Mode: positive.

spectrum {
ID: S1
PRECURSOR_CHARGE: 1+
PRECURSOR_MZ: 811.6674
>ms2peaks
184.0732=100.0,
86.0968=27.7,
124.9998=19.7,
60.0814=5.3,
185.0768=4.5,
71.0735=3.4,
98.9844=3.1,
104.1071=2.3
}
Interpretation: Fragment formulas: 184.0732 C5H15NO4P+, 124.9998 C2H6O4P+, 86.0968 C5H12N+. Lipid: SM 42:3;O2 (C47H91N2O6P, [M+H]+). Observed at 297 s.

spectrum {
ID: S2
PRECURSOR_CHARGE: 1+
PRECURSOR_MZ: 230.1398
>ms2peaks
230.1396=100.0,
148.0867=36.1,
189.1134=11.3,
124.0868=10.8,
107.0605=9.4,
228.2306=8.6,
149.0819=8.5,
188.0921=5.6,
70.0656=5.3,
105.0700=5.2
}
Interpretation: Assigned ions: 189.1134 C10H13N4+, 148.0867 C8H10N3+, 124.0868 C6H10N3+. Composition C12H16N5+; not identified further. Confidence 0.97. Observed at 301 s.

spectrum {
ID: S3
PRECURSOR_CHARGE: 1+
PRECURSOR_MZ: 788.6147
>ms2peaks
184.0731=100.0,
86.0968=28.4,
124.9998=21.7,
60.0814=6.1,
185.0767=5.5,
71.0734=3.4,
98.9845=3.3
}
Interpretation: PC 36:1, C44H86NO8P, [M+H]+; phosphatidylcholine by its class-specific fragments. Only the total of carbons and double bonds is known. Observed at 301 s.

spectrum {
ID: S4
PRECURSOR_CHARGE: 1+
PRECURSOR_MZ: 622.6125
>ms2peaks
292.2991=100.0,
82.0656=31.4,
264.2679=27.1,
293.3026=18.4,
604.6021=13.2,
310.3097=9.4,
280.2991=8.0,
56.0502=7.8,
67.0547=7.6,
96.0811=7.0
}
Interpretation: Fragment formulas: 292.2991 C20H38N+, 82.0656 C5H8N+. Ion C40H80NO3+, likely [M+H]+ of C40H79NO3; structure open. Likely class: Sphingolipids. Confidence 0.97. Observed at 304 s.

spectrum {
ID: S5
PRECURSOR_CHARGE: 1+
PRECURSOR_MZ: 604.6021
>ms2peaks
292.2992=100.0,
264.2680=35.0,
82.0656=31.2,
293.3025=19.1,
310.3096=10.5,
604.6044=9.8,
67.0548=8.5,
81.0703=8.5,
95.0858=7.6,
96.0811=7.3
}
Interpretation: Fragment formulas: 310.3096 C20H40NO+, 292.2992 C20H38N+, 264.2680 C18H34N+, 82.0656 C5H8N+, 81.0703 C6H9+, 67.0548 C5H7+. Fragments are those of a ceramide. Mass fits Cer 40:1;O2, C40H79NO3, as [M+H-H2O]+. Observed at 304 s.

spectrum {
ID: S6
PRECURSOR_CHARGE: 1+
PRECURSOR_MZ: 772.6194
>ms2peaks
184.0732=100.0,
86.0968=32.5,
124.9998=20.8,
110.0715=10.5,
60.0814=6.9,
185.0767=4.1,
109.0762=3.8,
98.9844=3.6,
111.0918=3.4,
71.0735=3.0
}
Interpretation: Fragments: 184.0732 C5H15NO4P+, 124.9998 C2H6O4P+, 86.0968 C5H12N+, 60.0814 C3H10N+. Level 3: PC O-36:2 | C44H86NO7P | [M+H]+. Only the total of carbons and double bonds is known. Observed at 306 s.

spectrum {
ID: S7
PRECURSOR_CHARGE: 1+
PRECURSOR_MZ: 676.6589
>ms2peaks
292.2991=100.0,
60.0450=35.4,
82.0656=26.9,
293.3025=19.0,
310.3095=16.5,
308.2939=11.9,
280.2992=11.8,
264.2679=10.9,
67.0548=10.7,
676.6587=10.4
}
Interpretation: Fragments: 292.2991 C20H38N+, 60.0450 C2H6NO+. Composition C44H86NO3+; not identified further. Likely class: Sphingolipids. Confidence 1.00. Observed at 306 s.

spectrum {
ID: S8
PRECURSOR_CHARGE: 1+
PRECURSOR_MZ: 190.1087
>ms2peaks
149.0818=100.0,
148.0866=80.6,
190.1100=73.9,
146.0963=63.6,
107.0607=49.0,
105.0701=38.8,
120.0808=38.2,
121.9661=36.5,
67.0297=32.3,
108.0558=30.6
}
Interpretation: Main product ions: 149.0818 C7H9N4+, 148.0866 C8H10N3+. Composition C9H12N5+; not identified further. Confidence 0.92. Observed at 306 s.

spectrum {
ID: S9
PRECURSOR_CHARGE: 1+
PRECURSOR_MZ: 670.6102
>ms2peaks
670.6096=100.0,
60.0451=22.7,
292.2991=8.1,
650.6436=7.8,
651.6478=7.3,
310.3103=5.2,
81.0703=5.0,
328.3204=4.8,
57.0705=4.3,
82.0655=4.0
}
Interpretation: Lipid Cer 42:2;O2 (C42H81NO3, [M+Na]+); chains and positions are not fixed. This ion alone may not settle the call. Confidence 0.92. Observed at 309 s.

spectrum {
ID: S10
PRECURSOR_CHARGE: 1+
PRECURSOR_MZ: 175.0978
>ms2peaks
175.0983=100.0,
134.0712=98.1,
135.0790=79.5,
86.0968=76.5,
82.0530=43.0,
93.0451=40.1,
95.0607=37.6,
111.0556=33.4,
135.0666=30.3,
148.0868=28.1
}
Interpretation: Main product ions: 148.0868 C8H10N3+, 135.0666 C6H7N4+, 134.0712 C7H8N3+, 95.0607 C5H7N2+, 93.0451 C5H5N2+. Composition C9H11N4+; not identified further. Confidence 0.99. Observed at 313 s.

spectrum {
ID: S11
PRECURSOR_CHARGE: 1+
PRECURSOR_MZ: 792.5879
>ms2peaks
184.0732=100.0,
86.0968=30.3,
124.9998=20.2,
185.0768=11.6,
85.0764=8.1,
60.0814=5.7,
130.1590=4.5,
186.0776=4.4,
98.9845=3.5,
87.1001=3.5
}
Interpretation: Assigned ions: 184.0732 C5H15NO4P+, 86.0968 C5H12N+. Level 3: PC O-38:6 | C46H82NO7P | [M+H]+. Sum composition; the individual chains are not resolved. Observed at 314 s.

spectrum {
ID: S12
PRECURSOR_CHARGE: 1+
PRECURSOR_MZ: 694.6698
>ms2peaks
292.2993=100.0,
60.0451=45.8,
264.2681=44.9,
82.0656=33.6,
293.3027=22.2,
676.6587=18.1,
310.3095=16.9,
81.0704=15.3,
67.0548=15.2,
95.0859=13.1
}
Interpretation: Peaks explained: 676.6587 C44H86NO3+, 292.2993 C20H38N+, 264.2681 C18H34N+, 82.0656 C5H8N+, 81.0704 C6H9+, 60.0451 C2H6NO+. Ion C44H88NO4+, likely [M+H]+ of C44H87NO4; structure open. Likely class: Sphingolipids. Confidence 0.93. Observed at 318 s.

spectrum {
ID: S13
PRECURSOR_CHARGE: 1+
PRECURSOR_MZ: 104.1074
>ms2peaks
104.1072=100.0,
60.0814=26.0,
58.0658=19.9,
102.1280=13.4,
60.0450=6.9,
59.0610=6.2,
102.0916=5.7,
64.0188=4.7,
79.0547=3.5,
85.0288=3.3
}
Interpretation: Fragment formulas: 60.0814 C3H10N+, 58.0658 C3H8N+. Composition C5H14NO+; not identified further. Likely class: Organonitrogen compounds. Possibly formed in the source. Confidence 1.00. Observed at 320 s.

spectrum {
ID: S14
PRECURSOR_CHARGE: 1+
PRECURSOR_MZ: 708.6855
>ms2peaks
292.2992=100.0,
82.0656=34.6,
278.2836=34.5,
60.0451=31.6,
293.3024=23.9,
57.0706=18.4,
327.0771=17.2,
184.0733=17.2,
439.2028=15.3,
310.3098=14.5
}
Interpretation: Fragments: 292.2992 C20H38N+, 278.2836 C19H36N+, 82.0656 C5H8N+, 60.0451 C2H6NO+. Ion C45H90NO4+, likely [M+H]+ of C45H89NO4; structure open. Likely class: Sphingolipids. Confidence 0.93. Observed at 321 s.

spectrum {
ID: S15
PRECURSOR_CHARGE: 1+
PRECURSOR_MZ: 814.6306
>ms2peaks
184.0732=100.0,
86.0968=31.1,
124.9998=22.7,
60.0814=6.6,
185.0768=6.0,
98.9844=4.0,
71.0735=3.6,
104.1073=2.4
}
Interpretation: Assigned ions: 184.0732 C5H15NO4P+, 124.9998 C2H6O4P+, 86.0968 C5H12N+. Level 3: PC 38:2 | C46H88NO8P | [M+H]+. Observed at 321 s.

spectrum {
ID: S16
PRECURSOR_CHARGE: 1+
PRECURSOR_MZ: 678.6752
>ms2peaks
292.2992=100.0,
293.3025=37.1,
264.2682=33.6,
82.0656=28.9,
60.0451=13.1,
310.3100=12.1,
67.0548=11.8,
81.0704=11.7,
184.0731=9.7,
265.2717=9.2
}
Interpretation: Assigned ions: 292.2992 C20H38N+, 264.2682 C18H34N+, 82.0656 C5H8N+, 60.0451 C2H6NO+. Level 3: Cer 44:1;O2 | C44H87NO3 | [M+H]+. Sum composition; the individual chains are not resolved. Observed at 324 s.

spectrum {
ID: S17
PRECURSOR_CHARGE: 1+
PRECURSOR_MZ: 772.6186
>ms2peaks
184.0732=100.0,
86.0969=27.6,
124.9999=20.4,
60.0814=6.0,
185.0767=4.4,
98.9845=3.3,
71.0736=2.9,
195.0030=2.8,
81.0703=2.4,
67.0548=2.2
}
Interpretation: [M+H]+ of PC O-36:2, C44H86NO7P (rule-based lipid annotation). Observed at 328 s.

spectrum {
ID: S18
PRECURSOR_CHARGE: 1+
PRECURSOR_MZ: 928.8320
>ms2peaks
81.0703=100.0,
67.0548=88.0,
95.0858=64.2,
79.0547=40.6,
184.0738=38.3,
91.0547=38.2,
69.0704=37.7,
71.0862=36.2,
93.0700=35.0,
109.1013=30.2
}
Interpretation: Fragment formulas: 95.0858 C7H11+, 81.0703 C6H9+, 79.0547 C6H7+, 67.0548 C5H7+. Level 4: C59H110NO6+. Observed at 328 s.

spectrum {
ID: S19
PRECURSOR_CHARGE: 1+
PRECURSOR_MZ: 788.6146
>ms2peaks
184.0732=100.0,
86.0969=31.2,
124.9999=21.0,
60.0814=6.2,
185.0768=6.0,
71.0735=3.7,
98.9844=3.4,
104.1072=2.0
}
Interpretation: Main product ions: 184.0732 C5H15NO4P+, 124.9999 C2H6O4P+, 86.0969 C5H12N+. phosphatidylcholine; PC 36:1; C44H86NO8P; [M+H]+. Sum composition; the individual chains are not resolved. Observed at 333 s.

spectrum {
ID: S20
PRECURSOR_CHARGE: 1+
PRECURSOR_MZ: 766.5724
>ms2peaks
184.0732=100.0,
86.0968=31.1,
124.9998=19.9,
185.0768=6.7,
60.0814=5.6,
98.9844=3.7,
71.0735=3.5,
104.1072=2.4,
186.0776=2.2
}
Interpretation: Main product ions: 184.0732 C5H15NO4P+, 124.9998 C2H6O4P+, 86.0968 C5H12N+, 60.0814 C3H10N+. Lipid: PC O-36:5 (C44H80NO7P, [M+H]+). Only the total of carbons and double bonds is known. Observed at 335 s.

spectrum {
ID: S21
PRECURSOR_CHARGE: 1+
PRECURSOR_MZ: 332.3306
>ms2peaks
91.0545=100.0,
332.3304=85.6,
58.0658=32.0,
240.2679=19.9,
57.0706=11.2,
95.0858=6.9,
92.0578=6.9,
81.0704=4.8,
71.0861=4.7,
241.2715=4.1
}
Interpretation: Fragment formulas: 240.2679 C16H34N+, 91.0545 C7H7+, 58.0658 C3H8N+. [M]+ of C23H42N: Benzyl-dimethyl-tetradecylammonium, CCCCCCCCCCCCCC[N+](C)(C)Cc1ccccc1, or an isomer much like it. Likely class: Benzene and substituted derivatives. Confidence 0.94. Observed at 336 s.
Possible structures for C23H42N [M]+ (probability): 0.47 Benzyl-dimethyl-tetradecylammonium, CCCCCCCCCCCCCC[N+](C)(C)Cc1ccccc1 | 0.53 something else

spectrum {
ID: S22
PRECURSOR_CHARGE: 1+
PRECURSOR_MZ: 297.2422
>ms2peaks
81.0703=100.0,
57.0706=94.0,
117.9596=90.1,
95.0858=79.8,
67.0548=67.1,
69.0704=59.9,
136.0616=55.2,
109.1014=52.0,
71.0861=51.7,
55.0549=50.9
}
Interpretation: Peaks explained: 81.0703 C6H9+, 57.0706 C4H9+. Composition C18H33O3+; not identified further. Confidence 1.00. Observed at 348 s.

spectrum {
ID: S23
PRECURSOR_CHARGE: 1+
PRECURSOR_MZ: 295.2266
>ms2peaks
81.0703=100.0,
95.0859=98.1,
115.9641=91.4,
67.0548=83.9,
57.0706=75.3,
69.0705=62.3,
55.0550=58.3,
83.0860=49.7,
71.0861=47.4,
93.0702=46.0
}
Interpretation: Assigned ions: 95.0859 C7H11+, 81.0703 C6H9+, 67.0548 C5H7+. Composition C18H31O3+; not identified further. Confidence 1.00. Observed at 349 s.

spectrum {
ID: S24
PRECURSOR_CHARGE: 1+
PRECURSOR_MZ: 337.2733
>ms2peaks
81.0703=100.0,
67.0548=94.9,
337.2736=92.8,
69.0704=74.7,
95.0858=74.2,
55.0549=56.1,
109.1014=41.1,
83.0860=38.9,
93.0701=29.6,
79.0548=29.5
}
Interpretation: Composition C21H37O3+; not identified further. Confidence 1.00. Observed at 352 s.

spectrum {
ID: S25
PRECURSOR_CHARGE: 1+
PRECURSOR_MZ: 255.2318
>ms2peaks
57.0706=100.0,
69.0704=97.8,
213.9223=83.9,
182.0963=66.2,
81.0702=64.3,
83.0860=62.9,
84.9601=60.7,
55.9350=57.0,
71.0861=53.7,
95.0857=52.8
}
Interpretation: Assigned ions: 83.0860 C6H11+, 81.0702 C6H9+, 69.0704 C5H9+, 57.0706 C4H9+. Composition C16H31O2+; not identified further. Likely class: Fatty Acyls. Confidence 1.00. Observed at 441 s.

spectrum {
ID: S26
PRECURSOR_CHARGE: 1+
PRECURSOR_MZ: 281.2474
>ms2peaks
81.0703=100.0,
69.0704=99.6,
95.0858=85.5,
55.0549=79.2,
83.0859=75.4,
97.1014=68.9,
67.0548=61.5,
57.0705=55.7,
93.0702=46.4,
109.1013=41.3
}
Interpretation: Fragment formulas: 95.0858 C7H11+, 81.0703 C6H9+, 69.0704 C5H9+. Tentative: FA 18:2 (C18H32O2, [M+H]+). Double-bond position and branching are not determined. (fatty acid). Observed at 447 s.

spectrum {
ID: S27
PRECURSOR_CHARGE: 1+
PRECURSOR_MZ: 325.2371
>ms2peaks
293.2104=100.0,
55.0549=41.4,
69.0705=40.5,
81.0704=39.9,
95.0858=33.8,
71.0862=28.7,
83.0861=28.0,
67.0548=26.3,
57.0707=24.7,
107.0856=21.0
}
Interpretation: Peaks explained: 293.2104 C18H29O3+, 69.0705 C5H9+, 55.0549 C4H7+. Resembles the [M+H-H2O]+ spectrum of MG 16:1 (m/z 311.2581); the precursor differs by +O -H2. Ion formula C19H33O4+. The formula is firmer than the structure. Observed at 449 s.

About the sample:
Source: Mus musculus
Mass spectrometer: Q Exactive Plus
Time: 17 days after infection
Treatment: infected, vehicle (water)
Health: acute Chagas disease
Strain: C3H/HeJ
Material: oesophagus
Method: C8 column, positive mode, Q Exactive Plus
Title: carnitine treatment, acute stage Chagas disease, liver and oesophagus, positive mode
